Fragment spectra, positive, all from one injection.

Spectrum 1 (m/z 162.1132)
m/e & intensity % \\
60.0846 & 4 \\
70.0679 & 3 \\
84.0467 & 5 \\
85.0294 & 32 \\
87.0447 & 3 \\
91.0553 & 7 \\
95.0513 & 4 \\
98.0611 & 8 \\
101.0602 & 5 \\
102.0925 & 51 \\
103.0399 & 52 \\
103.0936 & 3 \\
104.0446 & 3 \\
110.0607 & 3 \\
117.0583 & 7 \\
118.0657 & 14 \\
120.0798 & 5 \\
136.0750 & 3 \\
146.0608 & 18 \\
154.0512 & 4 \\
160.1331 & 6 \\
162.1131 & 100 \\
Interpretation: Ion formula C7H16NO3+; adduct and structure open. Estimated probability 1.00. RT 0.3 min.
Assigned peaks: 85.0294 C4H5O2+ | 87.0447 C4H7O2+ | 91.0553 C7H7+ | 98.0611 C5H8NO+ | 101.0602 C5H9O2+ | 102.0925 C5H12NO+ | 103.0399 C4H7O3+ | 110.0607 C6H8NO+ | 162.1131 C7H16NO3+ precursor

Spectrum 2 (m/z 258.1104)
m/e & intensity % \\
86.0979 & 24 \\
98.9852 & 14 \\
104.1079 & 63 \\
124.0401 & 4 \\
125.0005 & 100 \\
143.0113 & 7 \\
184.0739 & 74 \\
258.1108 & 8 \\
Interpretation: Glycero-3-phosphocholine, C8H20NO6P, [M+H]+, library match (level 2). SMILES C[N+](C)(C)CCOP(=O)([O-])OCC(O)CO Ambiguous: LPE O-3:0 (CCCOCC(O)COP(=O)(O)OCCN) fits too. (Lipids and lipid-like molecules > Glycerophospholipids). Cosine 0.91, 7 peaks. RT 0.3 min.
Assigned peaks: 86.0979 C5H12N+ | 98.9852 H4O4P+ | 104.1079 C5H14NO+ | 125.0005 C2H6O4P+ | 184.0739 C5H15NO4P+ | 258.1108 C8H21NO6P+ precursor

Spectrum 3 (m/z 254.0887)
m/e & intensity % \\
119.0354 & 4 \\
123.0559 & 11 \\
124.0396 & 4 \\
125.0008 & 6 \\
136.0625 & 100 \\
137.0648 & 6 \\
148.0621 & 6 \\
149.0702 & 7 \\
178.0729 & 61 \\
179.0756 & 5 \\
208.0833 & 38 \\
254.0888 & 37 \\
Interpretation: Ion formula C9H12N5O4+; adduct and structure open. Class: Imidazopyrimidines. Estimated probability 1.00. RT 0.3 min.
Assigned peaks: 123.0559 C6H7N2O+ | 124.0396 C6H6NO2+ | 136.0625 C5H6N5+ | 178.0729 C7H8N5O+ | 208.0833 C8H10N5O2+ | 254.0888 C9H12N5O4+ precursor

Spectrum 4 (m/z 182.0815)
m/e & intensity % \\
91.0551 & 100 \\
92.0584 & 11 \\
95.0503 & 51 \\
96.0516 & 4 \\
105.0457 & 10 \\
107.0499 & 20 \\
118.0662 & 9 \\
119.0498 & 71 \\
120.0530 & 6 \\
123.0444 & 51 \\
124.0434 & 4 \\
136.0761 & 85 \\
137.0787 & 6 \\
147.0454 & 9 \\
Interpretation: [M+H]+ of Tyrosine (C9H11NO3); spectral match. NC(Cc1ccc(O)cc1)C(=O)O. (Carboxylic acids and derivatives). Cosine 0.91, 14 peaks. RT 0.3 min.
Assigned peaks: 91.0551 C7H7+ benzyl/tropylium | 95.0503 C6H7O+ (piece *c1ccc(O)cc1) | 107.0499 C7H7O+ hydroxybenzyl | 118.0662 C8H8N+ | 119.0498 C8H7O+ | 123.0444 C7H7O2+ | 136.0761 C8H10NO+ tyrosine immonium | 147.0454 C9H7O2+

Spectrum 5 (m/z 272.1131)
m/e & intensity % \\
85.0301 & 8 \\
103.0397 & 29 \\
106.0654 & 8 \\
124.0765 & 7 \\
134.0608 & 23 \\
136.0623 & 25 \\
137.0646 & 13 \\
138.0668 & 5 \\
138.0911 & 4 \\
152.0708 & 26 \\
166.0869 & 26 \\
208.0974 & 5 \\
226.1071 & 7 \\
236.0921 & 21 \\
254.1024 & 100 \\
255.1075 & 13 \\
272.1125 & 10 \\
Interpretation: Likely formula C12H17NO6 ([M+H]+, ion C12H18NO6+). Estimated probability 0.88. RT 0.3 min.
Assigned peaks: 103.0397 C4H7O3+ | 106.0654 C7H8N+ | 124.0765 C7H10NO+ | 134.0608 C8H8NO+ | 138.0911 C8H12NO+ | 152.0708 C8H10NO2+ | 166.0869 C9H12NO2+ | 208.0974 C11H14NO3+ | 226.1071 C11H16NO4+ | 236.0921 C12H14NO4+ | 254.1024 C12H16NO5+ | 272.1125 C12H18NO6+ precursor

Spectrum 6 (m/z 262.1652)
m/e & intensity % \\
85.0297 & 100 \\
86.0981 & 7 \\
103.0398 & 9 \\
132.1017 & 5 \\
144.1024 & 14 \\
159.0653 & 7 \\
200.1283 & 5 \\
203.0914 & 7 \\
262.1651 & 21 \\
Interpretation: Level 3: CAR 5:0;O | C12H23NO5 | [M+H]+. RT 0.4 min.
Assigned peaks: 85.0297 C4H5O2+ | 103.0398 C4H7O3+ | 132.1017 C6H14NO2+ | 144.1024 C7H14NO2+ | 159.0653 C7H11O4+ | 200.1283 C10H18NO3+ | 203.0914 C9H15O5+ | 262.1651 C12H24NO5+ precursor

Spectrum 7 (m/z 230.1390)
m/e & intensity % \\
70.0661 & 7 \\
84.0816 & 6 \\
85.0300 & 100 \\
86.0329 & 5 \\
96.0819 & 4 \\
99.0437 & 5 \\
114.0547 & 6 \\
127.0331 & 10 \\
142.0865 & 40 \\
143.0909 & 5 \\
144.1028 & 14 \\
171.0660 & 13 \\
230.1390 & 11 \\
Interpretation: Level 3: CAR 4:1 | C11H19NO4 | [M+H]+. RT 0.4 min.
Assigned peaks: 70.0661 C4H8N+ | 84.0816 C5H10N+ | 96.0819 C6H10N+ | 99.0437 C5H7O2+ | 114.0547 C5H8NO2+ | 142.0865 C7H12NO2+ | 144.1028 C7H14NO2+ | 171.0660 C8H11O4+ | 230.1390 C11H20NO4+ precursor

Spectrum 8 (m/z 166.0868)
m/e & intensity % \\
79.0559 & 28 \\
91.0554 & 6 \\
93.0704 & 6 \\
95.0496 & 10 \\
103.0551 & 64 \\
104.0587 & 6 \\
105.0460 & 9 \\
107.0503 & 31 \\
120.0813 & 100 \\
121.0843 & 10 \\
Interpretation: Level 2: Phenylalanine | C9H11NO2 | [M+H]+ | NC(Cc1ccccc1)C(=O)O. (Organic acids and derivatives / Carboxylic acids and derivatives). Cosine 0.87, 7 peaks. RT 0.5 min.
Assigned peaks: 91.0554 C7H7+ benzyl/tropylium | 93.0704 C7H9+ (piece *Cc1ccccc1) | 95.0496 C6H7O+ | 103.0551 C8H7+ | 107.0503 C7H7O+ | 120.0813 C8H10N+ phenylalanine immonium

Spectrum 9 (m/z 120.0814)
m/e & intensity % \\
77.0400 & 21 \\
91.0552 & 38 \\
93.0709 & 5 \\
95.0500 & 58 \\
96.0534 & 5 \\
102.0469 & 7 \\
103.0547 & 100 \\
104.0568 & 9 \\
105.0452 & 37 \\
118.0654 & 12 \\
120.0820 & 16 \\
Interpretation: Ion formula C8H10N+; adduct and structure open. Possibly formed in the source. Estimated probability 1.00. RT 0.5 min.
Assigned peaks: 77.0400 C6H5+ | 91.0552 C7H7+ | 93.0709 C7H9+ | 103.0547 C8H7+ | 120.0820 C8H10N+ precursor

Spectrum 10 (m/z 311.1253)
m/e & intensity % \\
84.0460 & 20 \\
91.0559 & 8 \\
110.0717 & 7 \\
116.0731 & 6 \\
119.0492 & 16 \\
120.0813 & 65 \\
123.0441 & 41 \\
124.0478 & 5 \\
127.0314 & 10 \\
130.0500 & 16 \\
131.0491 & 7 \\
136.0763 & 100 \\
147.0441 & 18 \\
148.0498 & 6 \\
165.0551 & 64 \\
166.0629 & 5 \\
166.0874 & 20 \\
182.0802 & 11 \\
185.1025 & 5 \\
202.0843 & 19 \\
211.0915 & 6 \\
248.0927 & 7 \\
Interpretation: Tentative: Glutamyltyrosine (C14H18N2O6, [M+H]+), NC(CCC(O)=NC(Cc1ccc(O)cc1)C(=O)O)C(=O)O, or a close isomer. Belongs to Organic acids and derivatives / Carboxylic acids and derivatives. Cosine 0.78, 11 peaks. RT 0.6 min.
Assigned peaks: 119.0492 C8H7O+ | 123.0441 C7H7O2+ | 130.0500 C5H8NO3+ | 136.0763 C8H10NO+ | 147.0441 C9H7O2+ | 165.0551 C9H9O3+ | 248.0927 C13H14NO4+

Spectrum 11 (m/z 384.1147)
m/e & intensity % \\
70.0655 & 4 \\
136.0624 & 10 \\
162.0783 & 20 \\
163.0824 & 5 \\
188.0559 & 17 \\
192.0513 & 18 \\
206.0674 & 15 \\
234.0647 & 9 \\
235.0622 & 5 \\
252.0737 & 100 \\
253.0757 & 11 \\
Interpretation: C14H17N5O8, seen as [M+H]+. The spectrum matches S-N6-succinyladenosine, O=C(O)CC(Nc1ncnc2c1ncn2C1OC(CO)C(O)C1O)C(=O)O (MSI level 2). Belongs to Nucleosides, nucleotides, and analogues / Purine nucleosides. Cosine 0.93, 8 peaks. RT 1.4 min.
Assigned peaks: 136.0624 C5H6N5+ protonated adenine | 162.0783 C7H8N5+ | 252.0737 C9H10N5O4+ (piece *n1cnc2c(NC(CC(=O)O)C(=O)O)ncnc21)

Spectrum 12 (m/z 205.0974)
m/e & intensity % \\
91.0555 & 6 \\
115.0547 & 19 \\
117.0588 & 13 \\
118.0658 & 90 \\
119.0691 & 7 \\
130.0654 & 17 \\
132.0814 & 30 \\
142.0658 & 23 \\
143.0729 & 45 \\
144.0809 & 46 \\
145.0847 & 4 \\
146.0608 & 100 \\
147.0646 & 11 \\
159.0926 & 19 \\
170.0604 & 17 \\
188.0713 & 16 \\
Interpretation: Level 2: Tryptophan | C11H12N2O2 | [M+H]+ | NC(Cc1c[nH]c2ccccc12)C(=O)O. Class: Indoles and derivatives. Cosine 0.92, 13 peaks. RT 1.5 min.
Assigned peaks: 91.0555 C7H7+ | 115.0547 C9H7+ | 118.0658 C8H8N+ (piece *c1c[nH]c2ccccc12) | 130.0654 C9H8N+ indolylmethyl (quinolinium) | 132.0814 C9H10N+ (piece *Cc1c[nH]c2ccccc12) | 142.0658 C10H8N+ | 144.0809 C10H10N+ | 146.0608 C9H8NO+ | 159.0926 C10H11N2+ tryptophan immonium | 170.0604 C11H8NO+ | 188.0713 C11H10NO2+

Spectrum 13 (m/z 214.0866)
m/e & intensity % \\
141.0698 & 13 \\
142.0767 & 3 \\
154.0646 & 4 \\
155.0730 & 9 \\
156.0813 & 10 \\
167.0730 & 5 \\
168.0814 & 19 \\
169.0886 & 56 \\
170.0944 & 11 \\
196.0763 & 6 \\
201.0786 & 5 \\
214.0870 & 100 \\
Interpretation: Likely formula C13H11NO2 ([M+H]+, ion C13H12NO2+). Estimated probability 0.99. RT 1.7 min.
Assigned peaks: 141.0698 C11H9+ | 154.0646 C11H8N+ | 156.0813 C11H10N+ | 168.0814 C12H10N+ | 196.0763 C13H10NO+ | 214.0870 C13H12NO2+ precursor

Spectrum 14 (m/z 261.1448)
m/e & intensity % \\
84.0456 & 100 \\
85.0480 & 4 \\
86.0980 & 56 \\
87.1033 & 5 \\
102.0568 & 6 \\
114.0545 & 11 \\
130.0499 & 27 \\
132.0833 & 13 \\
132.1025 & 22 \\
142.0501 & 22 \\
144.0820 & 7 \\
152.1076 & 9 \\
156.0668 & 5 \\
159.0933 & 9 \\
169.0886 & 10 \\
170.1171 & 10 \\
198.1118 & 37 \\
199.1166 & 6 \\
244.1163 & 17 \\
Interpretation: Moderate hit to gamma-Glutamylleucine, CC(C)CC(N=C(O)CCC(N)C(=O)O)C(=O)O; C11H20N2O5 as [M+H]+. The formula is firmer than the structure. Compound class: Organic acids and derivatives / Carboxylic acids and derivatives. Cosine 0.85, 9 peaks. RT 1.8 min.
Assigned peaks: 84.0456 C4H6NO+ | 86.0980 C5H12N+ | 114.0545 C5H8NO2+ | 130.0499 C5H8NO3+ | 132.1025 C6H14NO2+ | 142.0501 C6H8NO3+ | 152.1076 C9H14NO+ | 170.1171 C9H16NO2+ | 198.1118 C10H16NO3+

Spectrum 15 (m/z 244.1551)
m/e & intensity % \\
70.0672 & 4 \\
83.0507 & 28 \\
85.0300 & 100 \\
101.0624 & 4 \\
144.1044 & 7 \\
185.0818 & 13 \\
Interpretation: [M]+ of CAR 5:1, C12H22NO4; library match, given at the level the spectrum supports. Compound class: acylcarnitine. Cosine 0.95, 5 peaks. RT 2.1 min.
Assigned peaks: 83.0507 C5H7O+ | 185.0818 C9H13O4+

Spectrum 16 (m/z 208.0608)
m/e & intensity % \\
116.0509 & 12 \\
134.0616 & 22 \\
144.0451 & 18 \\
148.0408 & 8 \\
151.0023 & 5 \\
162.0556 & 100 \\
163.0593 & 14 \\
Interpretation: Likely formula C10H9NO4 ([M+H]+, ion C10H10NO4+). Class: Indoles and derivatives. Estimated probability 0.99. RT 2.3 min.
Assigned peaks: 116.0509 C8H6N+ | 134.0616 C8H8NO+ | 144.0451 C9H6NO+ | 148.0408 C8H6NO2+ | 162.0556 C9H8NO2+
Candidates for C10H9NO4 [M+H]+, with the chance of each: 2-(7-hydroxy-2-oxo-1,3-dihydroindol-3-yl)acetic acid, O=C(O)CC1C(=O)Nc2c(O)cccc21: 0.14 | 2-(6-hydroxy-2-oxo-1,3-dihydroindol-3-yl)acetic acid, O=C(O)CC1C(=O)Nc2cc(O)ccc21: 0.05 | 2-(5-hydroxy-2-oxo-1,3-dihydroindol-3-yl)acetic acid, O=C(O)CC1C(=O)Nc2ccc(O)cc21 (in silico): 0.03 | not listed: 0.78

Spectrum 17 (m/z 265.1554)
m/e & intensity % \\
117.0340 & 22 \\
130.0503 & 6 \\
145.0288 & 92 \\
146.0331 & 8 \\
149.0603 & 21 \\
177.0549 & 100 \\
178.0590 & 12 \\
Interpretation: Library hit: Feruloylputrescine; C14H20N2O3; [M+H]+; COc1cc(C=CC(=O)NCCCCN)ccc1O. Belongs to Phenylpropanoids and polyketides / Cinnamic acids and derivatives. RT 2.4 min.
Assigned peaks: 117.0340 C8H5O+ | 145.0288 C9H5O2+ | 149.0603 C9H9O2+ (piece *C=Cc1ccc(O)c(OC)c1) | 177.0549 C10H9O3+ feruloyl acylium

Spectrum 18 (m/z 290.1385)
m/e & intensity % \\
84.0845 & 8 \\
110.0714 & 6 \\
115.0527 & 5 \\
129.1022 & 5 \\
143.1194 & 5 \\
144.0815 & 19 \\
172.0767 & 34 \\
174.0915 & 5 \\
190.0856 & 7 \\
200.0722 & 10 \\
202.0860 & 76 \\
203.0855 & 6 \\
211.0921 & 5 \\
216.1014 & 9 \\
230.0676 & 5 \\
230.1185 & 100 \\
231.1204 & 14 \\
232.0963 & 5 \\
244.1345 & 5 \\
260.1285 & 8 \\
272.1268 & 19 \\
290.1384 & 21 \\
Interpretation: Likely formula C16H19NO4 ([M+H]+, ion C16H20NO4+). Class: Quinolines and derivatives. Estimated probability 0.96. RT 2.5 min.
Assigned peaks: 144.0815 C10H10N+ | 172.0767 C11H10NO+ | 174.0915 C11H12NO+ | 190.0856 C11H12NO2+ | 200.0722 C12H10NO2+ | 202.0860 C12H12NO2+ | 216.1014 C13H14NO2+ | 230.1185 C14H16NO2+ | 232.0963 C13H14NO3+ | 244.1345 C15H18NO2+ | 260.1285 C15H18NO3+ | 272.1268 C16H18NO3+ | 290.1384 C16H20NO4+ precursor

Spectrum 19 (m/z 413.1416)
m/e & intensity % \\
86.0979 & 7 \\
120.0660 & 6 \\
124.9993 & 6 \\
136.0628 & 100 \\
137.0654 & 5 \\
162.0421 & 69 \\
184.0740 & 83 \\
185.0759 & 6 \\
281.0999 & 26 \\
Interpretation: Level 3: C15H20N6O8 | [M+H]+ | N6-Threonylcarbamoyladenosine or isomer | CC(O)C(NC(=O)Nc1ncnc2c1ncn2C1OC(CO)C(O)C1O)C(=O)O. (Purine nucleosides). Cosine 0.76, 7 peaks. RT 2.6 min.
Assigned peaks: 120.0660 C4H10NO3+ | 136.0628 C5H6N5+ | 162.0421 C6H4N5O+ | 281.0999 C10H13N6O4+

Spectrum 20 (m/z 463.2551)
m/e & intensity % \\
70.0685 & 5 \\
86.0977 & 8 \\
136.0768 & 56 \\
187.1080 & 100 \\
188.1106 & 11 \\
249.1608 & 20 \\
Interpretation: Ion formula C23H35N4O6+; adduct and structure open. Class: Polypeptides. Estimated probability 0.99. RT 2.7 min.
Assigned peaks: 86.0977 C5H12N+ | 136.0768 C8H10NO+ | 187.1080 C8H15N2O3+ | 249.1608 C14H21N2O2+

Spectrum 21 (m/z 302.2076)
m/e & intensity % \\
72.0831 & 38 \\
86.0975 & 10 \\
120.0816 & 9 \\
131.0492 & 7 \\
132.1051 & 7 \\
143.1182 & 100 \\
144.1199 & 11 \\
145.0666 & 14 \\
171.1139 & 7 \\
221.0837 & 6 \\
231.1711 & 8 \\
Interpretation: Likely formula C14H27N3O4 ([M+H]+, ion C14H28N3O4+). Estimated probability 0.96. RT 2.7 min.
Assigned peaks: 86.0975 C5H12N+ | 120.0816 C8H10N+ | 131.0492 C9H7O+ | 143.1182 C7H15N2O+ | 145.0666 C10H9O+ | 171.1139 C8H15N2O2+ | 231.1711 C11H23N2O3+
Candidates for C14H27N3O4 [M+H]+, with the chance of each: Ala-Val-Ile, CCC(C)C(NC(=O)C(NC(=O)C(C)N)C(C)C)C(=O)O: 0.17 | Ala-Val-Leu, CC(C)CC(NC(=O)C(NC(=O)C(C)N)C(C)C)C(=O)O: 0.12 | not listed: 0.71

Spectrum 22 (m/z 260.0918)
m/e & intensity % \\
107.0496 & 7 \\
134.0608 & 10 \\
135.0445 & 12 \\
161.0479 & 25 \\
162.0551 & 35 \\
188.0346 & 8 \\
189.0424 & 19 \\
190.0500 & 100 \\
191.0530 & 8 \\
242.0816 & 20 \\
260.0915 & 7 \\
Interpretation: Likely formula C14H13NO4 ([M+H]+, ion C14H14NO4+). Estimated probability 0.92. RT 2.9 min.
Assigned peaks: 107.0496 C7H7O+ | 134.0608 C8H8NO+ | 135.0445 C8H7O2+ | 162.0551 C9H8NO2+ | 188.0346 C10H6NO3+ | 190.0500 C10H8NO3+ | 242.0816 C14H12NO3+ | 260.0915 C14H14NO4+ precursor

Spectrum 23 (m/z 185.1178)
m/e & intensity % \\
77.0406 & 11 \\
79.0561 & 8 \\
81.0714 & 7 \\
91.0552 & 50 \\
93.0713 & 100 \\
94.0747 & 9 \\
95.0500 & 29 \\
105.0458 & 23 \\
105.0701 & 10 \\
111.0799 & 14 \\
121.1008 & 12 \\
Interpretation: Likely formula C10H16O3 ([M+H]+, ion C10H17O3+). Estimated probability 0.96. RT 2.9 min.
Assigned peaks: 81.0714 C6H9+ | 91.0552 C7H7+ | 93.0713 C7H9+ | 95.0500 C6H7O+ | 105.0701 C8H9+ | 111.0799 C7H11O+ | 121.1008 C9H13+

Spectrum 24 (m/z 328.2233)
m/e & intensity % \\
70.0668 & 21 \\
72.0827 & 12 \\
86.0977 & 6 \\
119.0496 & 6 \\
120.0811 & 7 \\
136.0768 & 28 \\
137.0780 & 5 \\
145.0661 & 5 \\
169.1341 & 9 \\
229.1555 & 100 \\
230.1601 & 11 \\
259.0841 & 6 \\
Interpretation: Likely formula C16H29N3O4 ([M+H]+, ion C16H30N3O4+). Estimated probability 0.96. RT 2.9 min.
Assigned peaks: 86.0977 C5H12N+ | 119.0496 C8H7O+ | 120.0811 C8H10N+ | 136.0768 C8H10NO+ | 145.0661 C10H9O+ | 169.1341 C9H17N2O+ | 229.1555 C11H21N2O3+
Candidates for C16H29N3O4 [M+H]+, with the chance of each: Diprotin B, CC(C)CC(NC(=O)C1CCCN1C(=O)C(N)C(C)C)C(=O)O: 0.31 | CCC(C)C(NC(=O)C1CCCN1C(=O)C(N)C(C)C)C(=O)O: 0.10 | not listed: 0.59

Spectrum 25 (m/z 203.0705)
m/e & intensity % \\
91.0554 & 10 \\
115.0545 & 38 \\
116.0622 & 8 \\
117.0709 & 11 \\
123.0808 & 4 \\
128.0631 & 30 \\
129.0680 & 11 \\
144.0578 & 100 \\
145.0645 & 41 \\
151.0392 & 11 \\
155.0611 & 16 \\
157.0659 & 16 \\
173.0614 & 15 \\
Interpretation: Ion formula C12H11O3+; adduct and structure open. Estimated probability 1.00. RT 2.9 min.
Assigned peaks: 91.0554 C7H7+ | 115.0545 C9H7+ | 117.0709 C9H9+ | 145.0645 C10H9O+ | 151.0392 C8H7O3+ | 157.0659 C11H9O+ | 173.0614 C11H9O2+

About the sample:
Source given for the study: food metagenome
MS platform: maXis
Preparation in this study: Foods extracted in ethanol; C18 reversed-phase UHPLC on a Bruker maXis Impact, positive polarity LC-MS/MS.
Extract: ethanol
Material: food
Dose: 10x dilution
Method: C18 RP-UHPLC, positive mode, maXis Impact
Title: FOOD Project - Plate 1
Tags: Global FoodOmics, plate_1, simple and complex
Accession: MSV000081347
